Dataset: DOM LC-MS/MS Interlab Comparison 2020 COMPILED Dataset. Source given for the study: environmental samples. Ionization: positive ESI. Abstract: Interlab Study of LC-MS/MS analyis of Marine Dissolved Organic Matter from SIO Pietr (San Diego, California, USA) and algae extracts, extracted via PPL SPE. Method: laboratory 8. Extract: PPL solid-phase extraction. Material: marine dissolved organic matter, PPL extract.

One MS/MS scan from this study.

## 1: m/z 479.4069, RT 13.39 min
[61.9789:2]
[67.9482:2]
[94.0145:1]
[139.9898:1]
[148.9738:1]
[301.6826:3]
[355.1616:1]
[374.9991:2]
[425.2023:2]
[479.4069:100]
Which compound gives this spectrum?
Not annotated.
